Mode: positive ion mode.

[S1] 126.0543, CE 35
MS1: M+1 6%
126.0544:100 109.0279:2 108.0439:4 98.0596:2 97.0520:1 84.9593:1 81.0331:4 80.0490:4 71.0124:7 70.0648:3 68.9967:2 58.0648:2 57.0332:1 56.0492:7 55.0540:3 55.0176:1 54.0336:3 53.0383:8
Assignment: Fragments: 108.0439 C6H6NO+, 81.0331 C5H5O+, 80.0490 C5H6N+, 71.0124 C3H3O2+, 56.0492 C3H6N+, 53.0383 C4H5+. The ion is C6H8NO2+. tR 0.0 min.

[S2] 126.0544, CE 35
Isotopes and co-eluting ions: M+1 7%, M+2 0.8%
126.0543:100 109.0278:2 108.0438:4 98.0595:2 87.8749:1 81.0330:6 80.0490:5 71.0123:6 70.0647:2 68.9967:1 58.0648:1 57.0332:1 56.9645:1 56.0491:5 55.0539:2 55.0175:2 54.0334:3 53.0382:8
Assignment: The ion is C6H8NO2+. tR 0.8 min.

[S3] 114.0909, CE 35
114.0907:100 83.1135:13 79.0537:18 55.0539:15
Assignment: Fragments: 79.0537 C6H7+, 55.0539 C4H7+. The ion is C6H12NO+. tR 0.9 min.

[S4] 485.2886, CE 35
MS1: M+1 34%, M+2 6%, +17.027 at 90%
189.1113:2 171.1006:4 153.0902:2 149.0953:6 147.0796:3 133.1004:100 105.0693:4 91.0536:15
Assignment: Level 3: C29H40O6 | [M+H]+ | CCCc1ccc(C2OC(C(O)CO)C3OC(c4ccc(CCC)cc4)OC(CCC)C3O2)cc1 or isomer. Compound class: Benzenoids / Benzene and substituted derivatives. tR 1.7 min.

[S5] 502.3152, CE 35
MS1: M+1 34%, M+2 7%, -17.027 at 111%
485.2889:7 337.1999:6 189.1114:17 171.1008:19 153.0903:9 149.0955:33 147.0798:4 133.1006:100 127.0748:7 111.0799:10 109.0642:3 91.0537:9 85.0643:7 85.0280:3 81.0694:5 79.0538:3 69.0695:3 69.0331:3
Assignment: Assigned ions: 149.0955 C10H13O+, 133.1006 C10H13+. C29H40O6, [M+NH4]+: CCCc1ccc(C2OC(C(O)CO)C3OC(c4ccc(CCC)cc4)OC(CCC)C3O2)cc1 or an isomer (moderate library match). Belongs to Benzenoids / Benzene and substituted derivatives. tR 1.7 min.

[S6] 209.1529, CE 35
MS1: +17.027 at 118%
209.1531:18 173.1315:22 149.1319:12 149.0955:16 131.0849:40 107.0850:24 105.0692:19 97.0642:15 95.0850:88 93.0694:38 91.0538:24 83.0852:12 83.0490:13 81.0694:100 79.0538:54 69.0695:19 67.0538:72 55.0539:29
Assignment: The ion is C13H21O2+. tR 1.7 min.

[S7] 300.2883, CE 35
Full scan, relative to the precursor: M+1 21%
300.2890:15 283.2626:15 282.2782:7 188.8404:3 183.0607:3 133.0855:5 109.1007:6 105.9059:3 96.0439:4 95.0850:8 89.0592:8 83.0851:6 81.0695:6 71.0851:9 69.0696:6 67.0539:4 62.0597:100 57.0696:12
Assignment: Fragments: 283.2626 C18H35O2+, 71.0851 C5H11+, 62.0597 C2H8NO+, 57.0696 C4H9+. Level 2: Palmitoylethanolamide | C18H37NO2 | [M+H]+ | CCCCCCCCCCCCCCCC(=O)NCCO Branching and double-bond position are not determined by this spectrum. Belongs to Carboximidic acids and derivatives. tR 1.8 min.

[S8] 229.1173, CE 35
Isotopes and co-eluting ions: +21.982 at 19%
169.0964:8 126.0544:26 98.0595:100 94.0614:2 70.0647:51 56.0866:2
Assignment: Assigned ions: 98.0595 C5H8NO+, 70.0647 C4H8N+. Ion C10H17N2O4+, likely [M+H]+ of C10H16N2O4; structure open. Likely class: Carboxylic acids and derivatives. tR 2.2 min.
Structure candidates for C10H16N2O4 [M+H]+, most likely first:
- methyl 2-[[2-(2-oxopyrrolidin-1-yl)acetyl]amino]propanoate, COC(=O)C(C)NC(=O)CN1CCCC1=O: 8%
- COC(=O)C(C)NC(=O)C1CCCN1C=O (in silico): 5%
- not listed: 87%

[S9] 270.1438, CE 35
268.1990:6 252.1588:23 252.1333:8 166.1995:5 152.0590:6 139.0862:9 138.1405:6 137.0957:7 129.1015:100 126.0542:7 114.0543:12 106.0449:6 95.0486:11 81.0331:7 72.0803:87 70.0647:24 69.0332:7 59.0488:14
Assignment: Ion C12H20N3O4+, likely [M+H]+ of C12H19N3O4; structure open. tR 2.3 min.

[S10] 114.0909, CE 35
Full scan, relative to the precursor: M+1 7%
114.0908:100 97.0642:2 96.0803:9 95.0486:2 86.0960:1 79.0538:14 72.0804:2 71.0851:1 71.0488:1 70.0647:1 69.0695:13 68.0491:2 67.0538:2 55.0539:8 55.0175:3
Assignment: The ion is C6H12NO+. tR 2.3 min.

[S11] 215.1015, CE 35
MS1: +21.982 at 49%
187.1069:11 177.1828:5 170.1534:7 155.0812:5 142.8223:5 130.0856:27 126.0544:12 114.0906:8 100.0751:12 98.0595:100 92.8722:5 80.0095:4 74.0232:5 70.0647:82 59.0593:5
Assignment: Fragment formulas: 98.0595 C5H8NO+, 70.0647 C4H8N+. Ion C9H15N2O4+, likely [M+H]+ of C9H14N2O4; structure open. Likely class: Carboxylic acids and derivatives. tR 2.4 min.
Structure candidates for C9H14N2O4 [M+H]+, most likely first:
- CC(NC(=O)C1CCCN1C=O)C(=O)O (in silico): 19%
- not listed: 81%

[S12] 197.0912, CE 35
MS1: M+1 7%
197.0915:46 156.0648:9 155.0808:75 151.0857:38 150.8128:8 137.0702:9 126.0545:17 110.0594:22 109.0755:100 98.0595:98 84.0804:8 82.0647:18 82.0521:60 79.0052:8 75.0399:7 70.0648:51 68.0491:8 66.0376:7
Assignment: Main product ions: 155.0808 C7H11N2O2+, 109.0755 C6H9N2+, 98.0595 C5H8NO+, 70.0648 C4H8N+. The ion is C9H13N2O3+. Likely class: Carboxylic acids and derivatives. tR 2.6 min.

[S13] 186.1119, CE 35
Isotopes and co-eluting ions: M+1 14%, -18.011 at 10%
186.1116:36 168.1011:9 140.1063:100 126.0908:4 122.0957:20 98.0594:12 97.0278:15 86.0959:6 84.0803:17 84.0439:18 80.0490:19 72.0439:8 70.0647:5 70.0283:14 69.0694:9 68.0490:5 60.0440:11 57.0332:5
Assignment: The ion is C9H16NO3+. Likely class: Carboxylic acids and derivatives. tR 2.6 min.

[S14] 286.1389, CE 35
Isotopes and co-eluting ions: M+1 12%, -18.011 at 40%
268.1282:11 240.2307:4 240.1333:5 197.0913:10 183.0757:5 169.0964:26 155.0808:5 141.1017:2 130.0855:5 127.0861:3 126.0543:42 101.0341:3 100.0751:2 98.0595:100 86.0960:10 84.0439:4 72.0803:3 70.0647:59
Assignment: Ion C12H20N3O5+, likely [M+H]+ of C12H19N3O5; structure open. Likely class: Carboxylic acids and derivatives. tR 2.6 min.
Structure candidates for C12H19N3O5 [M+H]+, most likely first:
- CC(NC(=O)C(C)NC(=O)C1CCCN1C=O)C(=O)O (in silico): 22%
- not listed: 78%

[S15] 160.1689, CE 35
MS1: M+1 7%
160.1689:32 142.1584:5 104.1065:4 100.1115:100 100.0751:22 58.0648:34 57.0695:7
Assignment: Ion C9H22NO+, likely [M+H]+ of C9H21NO; structure open. tR 2.6 min.
Structure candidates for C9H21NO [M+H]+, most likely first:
- 4-[butyl(methyl)amino]butan-2-ol, CCCCN(C)CCC(C)O (in silico): 15%
- not listed: 85%

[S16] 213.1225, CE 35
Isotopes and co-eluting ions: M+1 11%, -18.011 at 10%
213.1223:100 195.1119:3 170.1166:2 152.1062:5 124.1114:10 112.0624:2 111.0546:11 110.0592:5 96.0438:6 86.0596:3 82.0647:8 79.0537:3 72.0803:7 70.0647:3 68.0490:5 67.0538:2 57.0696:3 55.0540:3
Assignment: Ion C10H17N2O3+, likely [M+H]+ of C10H16N2O3; structure open. tR 2.7 min.

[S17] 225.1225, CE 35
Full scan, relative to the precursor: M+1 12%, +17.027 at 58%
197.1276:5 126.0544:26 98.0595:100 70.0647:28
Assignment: Fragment formulas: 197.1276 C10H17N2O2+, 126.0544 C6H8NO2+, 98.0595 C5H8NO+, 70.0647 C4H8N+. The ion is C11H17N2O3+. tR 2.7 min.
Structure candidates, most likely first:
- O=CC1CCCN1C(=O)C1CCCN1C=O as [M+H]+: 27%
- CC(C)C(NC(=O)C1CCCN1C=O)C(=O)O as [M+H-H2O]+ (in silico): 4%
- not listed: 69%

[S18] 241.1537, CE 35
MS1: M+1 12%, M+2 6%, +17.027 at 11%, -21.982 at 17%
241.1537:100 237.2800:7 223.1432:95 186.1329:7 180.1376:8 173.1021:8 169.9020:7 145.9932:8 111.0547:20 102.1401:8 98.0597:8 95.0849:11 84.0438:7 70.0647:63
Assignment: The ion is C12H21N2O3+. tR 2.7 min.

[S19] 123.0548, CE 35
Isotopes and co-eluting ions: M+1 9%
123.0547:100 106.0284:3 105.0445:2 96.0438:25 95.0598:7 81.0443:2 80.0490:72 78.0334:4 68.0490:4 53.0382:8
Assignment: The precursor loses CHN (hydrogen cyanide) to 96.0438, CHNO (isocyanic acid) to 80.0490. [M+H]+, C6H6N2O, NC(=O)c1cccnc1, Nicotinamide [level 2]. (Organoheterocyclic compounds > Pyridines and derivatives). tR 2.8 min.

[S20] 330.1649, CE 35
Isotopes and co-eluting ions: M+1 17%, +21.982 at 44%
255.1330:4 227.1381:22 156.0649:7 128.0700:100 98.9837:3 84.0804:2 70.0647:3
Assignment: Ion C14H24N3O6+, likely [M+H]+ of C14H23N3O6; structure open. tR 2.8 min.

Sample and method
Organism or sample type: Homo sapiens
Mass spectrometer: Obitrap ID-X Tribrid
Clinical group: deceased body donor
Method: HILIC, positive ESI, metabolomics
Time: 2-10 days (fresh, pre-placement)
Decomposition stage: Fresh
Material: tibial bone
Dataset: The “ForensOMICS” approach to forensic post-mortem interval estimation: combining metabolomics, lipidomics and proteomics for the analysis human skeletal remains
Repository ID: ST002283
